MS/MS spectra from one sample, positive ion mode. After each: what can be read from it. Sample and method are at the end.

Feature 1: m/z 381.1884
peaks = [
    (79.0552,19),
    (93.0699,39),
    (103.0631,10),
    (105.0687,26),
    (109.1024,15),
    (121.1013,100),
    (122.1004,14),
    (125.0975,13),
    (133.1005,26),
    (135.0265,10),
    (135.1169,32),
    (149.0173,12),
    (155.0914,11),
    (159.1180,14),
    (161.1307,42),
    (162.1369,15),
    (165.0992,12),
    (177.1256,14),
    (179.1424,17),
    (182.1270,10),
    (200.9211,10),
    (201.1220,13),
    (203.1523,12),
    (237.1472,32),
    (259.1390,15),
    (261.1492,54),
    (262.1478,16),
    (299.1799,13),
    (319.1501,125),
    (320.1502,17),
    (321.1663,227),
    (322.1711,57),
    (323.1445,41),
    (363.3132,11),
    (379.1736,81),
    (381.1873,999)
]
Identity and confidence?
Ion C18H30NaO7+, likely [M+Na]+ of C18H30O7; structure open. Estimated probability 0.96. Observed at 186 s.
Peak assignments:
  381.1873 C18H30NaO7+ precursor
  323.1445 C15H24NaO6+ (loss of C3H6O)
  321.1663 C16H26NaO5+ (loss of C2H4O2)
  319.1501 C16H24NaO5+ (loss of C2H6O2)
  261.1492 C16H21O3+
  237.1472 C14H21O3+
  179.1424 C12H19O+
  177.1256 C10H18NaO+
  135.1169 C10H15+
  133.1005 C10H13+
  121.1013 C9H13+
  105.0687 C8H9+
  93.0699 C7H9+
Structure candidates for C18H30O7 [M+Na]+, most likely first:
  0.16 2-[6-(2,4-diacetyloxybutyl)-3-methyloxan-2-yl]ethyl acetate, CC(=O)OCCC(CC1CCC(C)C(CCOC(C)=O)O1)OC(C)=O
  0.84 other

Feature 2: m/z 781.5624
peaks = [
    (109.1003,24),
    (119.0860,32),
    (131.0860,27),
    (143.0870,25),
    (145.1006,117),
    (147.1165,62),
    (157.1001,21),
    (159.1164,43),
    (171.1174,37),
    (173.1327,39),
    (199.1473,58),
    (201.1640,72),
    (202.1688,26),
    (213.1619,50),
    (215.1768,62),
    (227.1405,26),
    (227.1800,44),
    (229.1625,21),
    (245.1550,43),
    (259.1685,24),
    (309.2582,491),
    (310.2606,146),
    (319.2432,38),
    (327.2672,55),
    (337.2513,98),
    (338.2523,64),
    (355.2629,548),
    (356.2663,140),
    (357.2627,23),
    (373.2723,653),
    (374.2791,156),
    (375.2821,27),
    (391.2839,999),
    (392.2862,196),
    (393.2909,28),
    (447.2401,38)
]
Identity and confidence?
The ion is C48H77O8+. Estimated probability 1.00. Observed at 212 s.
Peak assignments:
  391.2839 C24H39O4+
  374.2791 C24H38O3+•
  373.2723 C24H37O3+
  355.2629 C24H35O2+
  337.2513 C24H33O+
  327.2672 C23H35O+
  309.2582 C23H33+
  227.1800 C17H23+
  213.1619 C16H21+
  201.1640 C15H21+
  199.1473 C15H19+
  159.1164 C12H15+
  147.1165 C11H15+
  145.1006 C11H13+

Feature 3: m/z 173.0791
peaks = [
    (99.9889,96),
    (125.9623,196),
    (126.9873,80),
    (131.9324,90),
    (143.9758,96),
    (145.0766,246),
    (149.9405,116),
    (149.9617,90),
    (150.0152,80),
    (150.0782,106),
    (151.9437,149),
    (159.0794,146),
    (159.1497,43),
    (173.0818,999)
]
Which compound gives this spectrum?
Unassigned. Observed at 97 s.

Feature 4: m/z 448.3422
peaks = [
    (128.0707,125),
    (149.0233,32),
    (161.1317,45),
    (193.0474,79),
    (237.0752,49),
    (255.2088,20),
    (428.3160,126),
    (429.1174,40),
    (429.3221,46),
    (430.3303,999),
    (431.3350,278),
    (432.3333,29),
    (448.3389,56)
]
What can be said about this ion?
The ion is C27H46NO4+. Likely class: Steroids and steroid derivatives. Estimated probability 1.00. Observed at 179 s.
Peak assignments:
  448.3389 C27H46NO4+ precursor
  430.3303 C27H44NO3+ (loss of H2O)
  161.1317 C12H17+
  128.0707 C6H10NO2+

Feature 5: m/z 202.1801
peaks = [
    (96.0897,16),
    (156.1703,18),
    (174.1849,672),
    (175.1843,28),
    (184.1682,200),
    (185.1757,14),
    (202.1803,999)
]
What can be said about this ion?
Ion C11H24NO2+, likely [M+H]+ of C11H23NO2; structure open. Estimated probability 0.97. Observed at 186 s.
Peak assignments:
  202.1803 C11H24NO2+ precursor
  184.1682 C11H22NO+ (loss of H2O)
  174.1849 C10H24NO+ (loss of CO)
Structure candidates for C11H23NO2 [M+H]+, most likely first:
  0.18 CCCCCCCCN(C=O)CCO (in silico)
  0.82 other

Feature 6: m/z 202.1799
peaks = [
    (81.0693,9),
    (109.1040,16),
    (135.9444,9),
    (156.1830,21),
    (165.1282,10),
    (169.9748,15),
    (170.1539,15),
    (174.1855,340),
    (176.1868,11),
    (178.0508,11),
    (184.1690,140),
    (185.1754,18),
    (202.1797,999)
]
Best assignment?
Ion C11H24NO2+, likely [M+H]+ of C11H23NO2; structure open. Estimated probability 0.94. Observed at 184 s.
Peak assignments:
  202.1797 C11H24NO2+ precursor
  184.1690 C11H22NO+ (loss of H2O)
  174.1855 C10H24NO+ (loss of CO)
  170.1539 C10H20NO+ (loss of CH4O)
Structure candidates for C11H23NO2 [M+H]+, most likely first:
  0.18 CCCCCCCCN(C=O)CCO (in silico)
  0.82 other

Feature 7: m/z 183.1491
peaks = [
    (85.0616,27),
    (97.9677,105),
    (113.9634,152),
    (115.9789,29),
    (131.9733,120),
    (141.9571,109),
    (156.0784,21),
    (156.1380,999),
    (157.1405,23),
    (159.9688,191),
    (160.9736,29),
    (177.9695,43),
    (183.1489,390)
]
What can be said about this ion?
Ion C10H19N2O+, likely [M+H]+ of C10H18N2O; structure open. Estimated probability 0.92. Observed at 97 s.
Peak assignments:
  183.1489 C10H19N2O+ precursor
  156.1380 C9H18NO+ (loss of HCN)

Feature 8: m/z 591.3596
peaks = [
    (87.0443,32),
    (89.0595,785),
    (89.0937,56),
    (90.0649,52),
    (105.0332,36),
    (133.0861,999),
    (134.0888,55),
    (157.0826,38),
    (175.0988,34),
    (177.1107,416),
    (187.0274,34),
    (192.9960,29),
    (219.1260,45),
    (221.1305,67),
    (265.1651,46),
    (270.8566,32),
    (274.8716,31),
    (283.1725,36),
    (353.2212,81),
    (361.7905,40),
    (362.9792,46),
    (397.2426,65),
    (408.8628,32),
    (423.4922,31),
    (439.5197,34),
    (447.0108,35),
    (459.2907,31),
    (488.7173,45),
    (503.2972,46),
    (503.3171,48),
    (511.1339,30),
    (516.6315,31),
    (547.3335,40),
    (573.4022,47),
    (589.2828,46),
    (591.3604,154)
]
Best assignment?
C26H54O14, [M+H]+: HO-PEG13-OH or an isomer (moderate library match). OCCOCCOCCOCCOCCOCCOCCOCCOCCOCCOCCOCCOCCO. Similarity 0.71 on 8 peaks. Observed at 126 s.
Peak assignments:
  591.3604 C26H55O14+ precursor
  265.1651 C12H25O6+
  177.1107 C8H17O4+
  133.0861 C6H13O3+
  89.0595 C4H9O2+
  87.0443 C4H7O2+

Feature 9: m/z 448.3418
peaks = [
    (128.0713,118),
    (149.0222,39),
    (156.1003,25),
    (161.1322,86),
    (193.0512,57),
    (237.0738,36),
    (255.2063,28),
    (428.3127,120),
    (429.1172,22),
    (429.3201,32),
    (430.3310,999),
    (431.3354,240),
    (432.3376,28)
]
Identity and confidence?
The ion is C27H46NO4+. Estimated probability 1.00. Observed at 179 s.
Peak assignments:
  430.3310 C27H44NO3+ (loss of H2O)
  161.1322 C12H17+
  128.0713 C6H10NO2+

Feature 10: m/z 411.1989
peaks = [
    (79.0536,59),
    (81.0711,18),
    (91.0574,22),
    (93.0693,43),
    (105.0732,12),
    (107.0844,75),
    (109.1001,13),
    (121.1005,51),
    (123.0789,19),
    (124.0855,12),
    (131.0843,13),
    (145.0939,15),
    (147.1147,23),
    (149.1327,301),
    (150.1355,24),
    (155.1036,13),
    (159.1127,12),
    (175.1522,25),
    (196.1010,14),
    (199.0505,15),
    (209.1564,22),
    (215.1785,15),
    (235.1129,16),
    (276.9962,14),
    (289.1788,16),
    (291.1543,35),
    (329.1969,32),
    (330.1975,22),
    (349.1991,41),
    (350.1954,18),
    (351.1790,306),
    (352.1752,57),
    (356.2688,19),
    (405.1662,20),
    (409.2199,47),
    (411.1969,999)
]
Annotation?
Ion C19H32NaO8+, likely [M+Na]+ of C19H32O8; structure open. Likely class: Carboxylic acids and derivatives. Estimated probability 0.95. Observed at 210 s.
Peak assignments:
  411.1969 C19H32NaO8+ precursor
  349.1991 C18H30NaO5+ (loss of CH2O3)
  329.1969 C17H29O6+ (loss of C2H3NaO2)
  291.1543 C15H24NaO4+
  289.1788 C18H25O3+
  215.1785 C16H23+
  155.1036 C7H16NaO2+
  149.1327 C11H17+
  131.0843 C10H11+
  121.1005 C9H13+
  109.1001 C8H13+
  107.0844 C8H11+
  93.0693 C7H9+
  79.0536 C6H7+

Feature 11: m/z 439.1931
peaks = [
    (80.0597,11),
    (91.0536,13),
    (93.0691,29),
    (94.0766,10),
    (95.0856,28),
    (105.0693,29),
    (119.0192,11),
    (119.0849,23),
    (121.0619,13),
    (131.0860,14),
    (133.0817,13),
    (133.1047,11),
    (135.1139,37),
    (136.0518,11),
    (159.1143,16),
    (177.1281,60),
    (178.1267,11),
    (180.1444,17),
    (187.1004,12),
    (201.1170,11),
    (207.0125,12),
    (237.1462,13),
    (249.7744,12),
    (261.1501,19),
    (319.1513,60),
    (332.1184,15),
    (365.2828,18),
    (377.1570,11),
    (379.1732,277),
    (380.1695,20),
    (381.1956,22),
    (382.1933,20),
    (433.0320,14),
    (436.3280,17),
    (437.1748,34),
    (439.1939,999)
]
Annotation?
The ion is C20H32NaO9+. Estimated probability 0.92. Observed at 180 s.
Peak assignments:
  439.1939 C20H32NaO9+ precursor
  237.1462 C12H22NaO3+
  207.0125 C6H7O8+
  131.0860 C10H11+
  121.0619 C6H10NaO+
  119.0849 C9H11+
  105.0693 C8H9+
  95.0856 C7H11+
  93.0691 C7H9+
  91.0536 C7H7+

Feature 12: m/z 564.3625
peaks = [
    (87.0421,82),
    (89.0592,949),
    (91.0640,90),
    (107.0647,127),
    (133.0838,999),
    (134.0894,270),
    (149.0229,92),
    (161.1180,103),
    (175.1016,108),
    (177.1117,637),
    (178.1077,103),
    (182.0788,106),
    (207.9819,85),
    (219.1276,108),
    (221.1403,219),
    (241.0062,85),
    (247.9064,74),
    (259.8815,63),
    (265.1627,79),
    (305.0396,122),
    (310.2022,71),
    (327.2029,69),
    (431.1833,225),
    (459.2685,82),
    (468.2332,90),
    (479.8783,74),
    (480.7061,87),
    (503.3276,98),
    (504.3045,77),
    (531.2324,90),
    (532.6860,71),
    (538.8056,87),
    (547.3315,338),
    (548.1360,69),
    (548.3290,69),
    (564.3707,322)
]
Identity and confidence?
Unassigned. Observed at 93 s.

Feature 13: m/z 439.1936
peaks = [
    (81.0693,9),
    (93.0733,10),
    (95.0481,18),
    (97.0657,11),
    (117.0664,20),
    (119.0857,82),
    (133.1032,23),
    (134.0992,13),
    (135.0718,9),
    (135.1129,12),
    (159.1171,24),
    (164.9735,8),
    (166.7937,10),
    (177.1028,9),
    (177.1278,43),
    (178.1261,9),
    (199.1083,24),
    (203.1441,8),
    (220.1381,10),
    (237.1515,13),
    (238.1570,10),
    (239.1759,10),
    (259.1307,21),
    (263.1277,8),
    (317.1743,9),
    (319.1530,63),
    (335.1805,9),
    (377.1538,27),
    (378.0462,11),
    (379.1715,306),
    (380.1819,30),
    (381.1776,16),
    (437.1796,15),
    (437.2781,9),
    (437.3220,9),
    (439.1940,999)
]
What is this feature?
Ion C20H32NaO9+, likely [M+Na]+ of C20H32O9; structure open. Likely class: Carboxylic acids and derivatives. Estimated probability 0.95. Observed at 181 s.
Peak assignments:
  439.1940 C20H32NaO9+ precursor
  379.1715 C18H28NaO7+ (loss of C2H4O2)
  377.1538 C18H26NaO7+ (loss of C2H6O2)
  319.1530 C18H23O5+
  259.1307 C14H20NaO3+
  199.1083 C12H16NaO+
  177.1278 C12H17O+
  159.1171 C12H15+
  119.0857 C9H11+
  95.0481 C6H7O+
Structure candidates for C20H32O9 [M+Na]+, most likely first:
  0.08 CCCCC(OC(C)=O)C(OC(C)=O)C(OC(C)=O)C(CCCC=O)OC(C)=O
  0.07 CC(=O)OC(C)CC(CC(CC1CC(OC(C)=O)CCO1)OC(C)=O)OC(C)=O
  0.85 other

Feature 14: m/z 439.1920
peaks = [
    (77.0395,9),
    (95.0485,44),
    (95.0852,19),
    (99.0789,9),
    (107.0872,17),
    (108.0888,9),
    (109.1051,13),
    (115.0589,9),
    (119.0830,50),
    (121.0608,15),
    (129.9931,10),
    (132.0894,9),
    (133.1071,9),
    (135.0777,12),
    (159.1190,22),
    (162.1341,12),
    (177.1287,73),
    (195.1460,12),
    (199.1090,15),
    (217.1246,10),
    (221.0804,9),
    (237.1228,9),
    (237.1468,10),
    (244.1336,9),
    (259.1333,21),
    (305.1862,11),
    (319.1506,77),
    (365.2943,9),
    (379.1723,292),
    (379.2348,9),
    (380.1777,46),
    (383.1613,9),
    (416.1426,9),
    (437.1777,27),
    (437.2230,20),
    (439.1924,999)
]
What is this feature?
Ion C20H32NaO9+, likely [M+Na]+ of C20H32O9; structure open. Estimated probability 0.94. Observed at 182 s.
Peak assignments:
  439.1924 C20H32NaO9+ precursor
  379.1723 C18H28NaO7+ (loss of C2H4O2)
  319.1506 C16H24NaO5+
  199.1090 C12H16NaO+
  95.0852 C7H11+
  95.0485 C6H7O+
Structure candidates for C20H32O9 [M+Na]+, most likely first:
  0.08 CCCCC(OC(C)=O)C(OC(C)=O)C(OC(C)=O)C(CCCC=O)OC(C)=O
  0.07 CC(=O)OC(C)CC(CC(CC1CC(OC(C)=O)CCO1)OC(C)=O)OC(C)=O
  0.85 other

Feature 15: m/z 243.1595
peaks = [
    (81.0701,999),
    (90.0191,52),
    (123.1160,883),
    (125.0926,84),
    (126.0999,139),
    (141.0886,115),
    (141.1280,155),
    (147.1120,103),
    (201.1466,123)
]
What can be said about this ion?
The ion is C13H23O4+. Estimated probability 0.98. Observed at 200 s.
Peak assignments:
  141.1280 C9H17O+
  123.1160 C9H15+
  81.0701 C6H9+
Structure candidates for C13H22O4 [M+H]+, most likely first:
  0.10 [2-(acetyloxymethyl)-3-methylcyclohexyl]methyl acetate, CC(=O)OCC1CCCC(C)C1COC(C)=O
  0.90 other

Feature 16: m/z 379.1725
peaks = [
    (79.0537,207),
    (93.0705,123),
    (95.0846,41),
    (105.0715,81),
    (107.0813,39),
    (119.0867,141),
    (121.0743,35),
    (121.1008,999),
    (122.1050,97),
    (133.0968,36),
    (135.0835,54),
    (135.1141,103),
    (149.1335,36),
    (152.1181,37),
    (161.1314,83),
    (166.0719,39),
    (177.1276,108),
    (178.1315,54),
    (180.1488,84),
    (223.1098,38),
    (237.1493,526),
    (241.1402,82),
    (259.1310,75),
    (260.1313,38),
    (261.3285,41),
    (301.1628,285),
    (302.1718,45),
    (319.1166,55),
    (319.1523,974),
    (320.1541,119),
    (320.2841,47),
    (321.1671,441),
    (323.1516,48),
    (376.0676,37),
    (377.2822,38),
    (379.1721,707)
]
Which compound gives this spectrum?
Ion C18H28NaO7+, likely [M+Na]+ of C18H28O7; structure open. Estimated probability 0.97. Observed at 185 s.
Peak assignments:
  379.1721 C18H28NaO7+ precursor
  241.1402 C11H22NaO4+
  237.1493 C14H21O3+
  177.1276 C12H17O+
  161.1314 C12H17+
  121.1008 C9H13+
  95.0846 C7H11+
  93.0705 C7H9+
  79.0537 C6H7+

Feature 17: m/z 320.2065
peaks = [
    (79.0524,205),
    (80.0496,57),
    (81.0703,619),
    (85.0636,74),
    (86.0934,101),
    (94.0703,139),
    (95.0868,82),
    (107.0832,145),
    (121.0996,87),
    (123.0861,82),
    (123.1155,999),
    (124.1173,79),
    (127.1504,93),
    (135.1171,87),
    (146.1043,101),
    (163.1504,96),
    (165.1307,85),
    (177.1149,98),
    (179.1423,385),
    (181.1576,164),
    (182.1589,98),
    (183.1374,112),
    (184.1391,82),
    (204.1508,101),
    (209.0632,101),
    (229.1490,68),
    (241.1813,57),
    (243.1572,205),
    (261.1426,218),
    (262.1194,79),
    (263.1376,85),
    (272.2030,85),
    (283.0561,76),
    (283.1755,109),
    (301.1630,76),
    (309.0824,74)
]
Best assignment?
Ion C15H30NO6+, likely [M+NH4]+ of C15H26O6; structure open. Estimated probability 0.91. Observed at 202 s.
Peak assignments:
  283.1755 C15H25NO4+•
  243.1572 C13H23O4+ (loss of C2H7NO2)
  204.1508 C14H20O+•
  183.1374 C11H19O2+
  181.1576 C12H21O+
  179.1423 C12H19O+
  135.1171 C10H15+
  123.1155 C9H15+
  85.0636 C5H9O+
  81.0703 C6H9+

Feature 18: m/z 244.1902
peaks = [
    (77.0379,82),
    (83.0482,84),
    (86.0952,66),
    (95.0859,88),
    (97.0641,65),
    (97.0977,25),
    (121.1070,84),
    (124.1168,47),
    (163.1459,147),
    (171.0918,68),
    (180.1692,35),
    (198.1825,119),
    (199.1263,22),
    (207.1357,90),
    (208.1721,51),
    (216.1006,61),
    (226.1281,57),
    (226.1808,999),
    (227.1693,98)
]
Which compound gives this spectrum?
Ion C13H26NO3+, likely [M+H]+ of C13H25NO3; structure open. Estimated probability 0.98. Observed at 179 s.
Peak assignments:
  226.1808 C13H24NO2+ (loss of H2O)
  97.0641 C6H9O+
  95.0859 C7H11+
  83.0482 C5H7O+
  77.0379 C6H5+
Structure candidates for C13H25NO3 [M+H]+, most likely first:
  0.36 N-Undecanoylglycine, CCCCCCCCCCC(=O)NCC(=O)O
  0.64 other

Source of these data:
Source: Homo sapiens
Acquired on: maXis
Method: RP C18 LC-MS/MS positive, maXis qTOF
Extract: 90% ethanol
Material: feces (swab extract)
Project: AMG 500 antibiotics 09222016
MassIVE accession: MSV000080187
